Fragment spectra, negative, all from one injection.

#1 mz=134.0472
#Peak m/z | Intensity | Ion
118.0718 | 4 | 
108.0402 | 9 | 
108.0317 | 52 | 
107.0508 | 14 | 
106.0428 | 11 | 
93.0208 | 36 | 
92.0255 | 100 | C4H2N3- loss of CH2N2
75.0092 | 5 | 
66.0098 | 87 | 
65.0148 | 8 | C3HN2- loss of C2H3N3
59.0139 | 22 | 
ID: Composition C5H4N5-; not identified further. Estimated probability 1.00. Observed at 3.7 min. Energy setting: 40.

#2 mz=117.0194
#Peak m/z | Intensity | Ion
117.0202 | 100 | C4H5O4- precursor
114.9053 | 2 | 
99.9256 | 10 | 
99.0087 | 7 | C4H3O3- loss of H2O
90.0100 | 11 | 
74.0246 | 4 | 
73.0294 | 100 | C3H5O2- loss of CO2
71.0504 | 3 | 
62.9586 | 2 | 
59.0138 | 48 | C2H3O2- loss of C2H2O2
55.0193 | 2 | 
ID: Composition C4H5O4-; not identified further. Estimated probability 1.00. Observed at 3.7 min. Energy setting: 50.

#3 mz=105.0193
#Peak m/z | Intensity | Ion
105.0193 | 100 | C3H5O4- precursor
75.0090 | 29 | C2H3O3- loss of CH2O
72.0301 | 10 | 
59.0140 | 13 | C2H3O2- loss of CH2O2
ID: Composition C3H5O4-; not identified further. Estimated probability 1.00. Observed at 3.7 min. Energy setting: 30.

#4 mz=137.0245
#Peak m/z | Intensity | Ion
137.0247 | 100 | C7H5O3- precursor
94.9813 | 11 | 
93.0462 | 36 | 
93.0347 | 64 | C6H5O- loss of CO2
ID: Composition C7H5O3-; not identified further. Estimated probability 1.00. Observed at 3.7 min. Energy setting: 20.

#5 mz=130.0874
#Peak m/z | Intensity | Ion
130.0873 | 100 | C6H12NO2- precursor
112.0401 | 1 | 
88.0404 | 3 | C3H6NO2- loss of C3H6
86.0610 | 1 | C4H8NO- loss of C2H4O
86.0248 | 2 | C3H4NO2- loss of C3H8
ID: Ion C6H12NO2-, likely [M-H]- of C6H13NO2; structure open. Estimated probability 0.91. Observed at 3.6 min. Energy setting: 20.

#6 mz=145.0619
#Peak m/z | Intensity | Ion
145.0629 | 27 | C5H9N2O3- precursor
127.0403 | 6 | 
118.0165 | 5 | 
116.0354 | 65 | C4H6NO3- loss of CH3N
116.0259 | 8 | 
114.9027 | 5 | 
104.0354 | 15 | C3H6NO3- loss of C2H3N
101.0722 | 22 | C4H9N2O- loss of CO2
101.0611 | 47 | 
99.0825 | 6 | 
98.0246 | 27 | C4H4NO2- loss of CH5NO
84.0454 | 42 | C4H6NO- loss of CH3NO2
83.0501 | 35 | 
81.0349 | 5 | 
74.0248 | 100 | C2H4NO2- loss of C3H5NO
72.0455 | 23 | C3H6NO- loss of C2H3NO2
71.0502 | 6 | C4H7O- loss of CH2N2O2
70.0299 | 7 | C3H4NO- loss of C2H5NO2
66.0101 | 8 | 
57.0347 | 6 | C3H5O- loss of C2H4N2O2
ID: Ion C5H9N2O3-, likely [M-H]- of C5H10N2O3; structure open. Estimated probability 0.99. Observed at 3.7 min. Energy setting: 30.
Candidates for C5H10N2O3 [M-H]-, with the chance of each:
  beta-Ala-Gly, NCCC(=O)NCC(=O)O, p=0.08
  2-acetamido-3-aminopropanoic acid, CC(=O)NC(CN)C(=O)O, p=0.05
  none of these, p=0.87

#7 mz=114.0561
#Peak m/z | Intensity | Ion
114.0562 | 100 | C5H8NO2- precursor
86.0247 | 1 | C3H4NO2- loss of C2H4
69.9993 | 1 | 
68.9958 | 1 | 
66.0350 | 1 | C4H4N- loss of CH4O2
ID: Composition C5H8NO2-; not identified further. Estimated probability 0.99. Observed at 3.6 min. Energy setting: 40.

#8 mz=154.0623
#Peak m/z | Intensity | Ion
154.0634 | 100 | C6H8N3O2- precursor
137.0363 | 19 | C6H5N2O2- loss of NH3
112.0521 | 24 | C4H6N3O- loss of C2H2O
110.0608 | 17 | 
93.0462 | 19 | C5H5N2- loss of CH3NO2
ID: Composition C6H8N3O2-; not identified further. Likely class: Carboxylic acids and derivatives. Estimated probability 1.00. Observed at 3.7 min. Energy setting: 30.

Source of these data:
Acquired on: Thermo Orbitrap Exploris 120
Run type: pooled QC
Sample metadata: material: Tumor cells; chromatography: HILIC; Atlantis Premier BEH Z-HILIC Column (2.1 × 100 mm, 1.7 μm)
Title: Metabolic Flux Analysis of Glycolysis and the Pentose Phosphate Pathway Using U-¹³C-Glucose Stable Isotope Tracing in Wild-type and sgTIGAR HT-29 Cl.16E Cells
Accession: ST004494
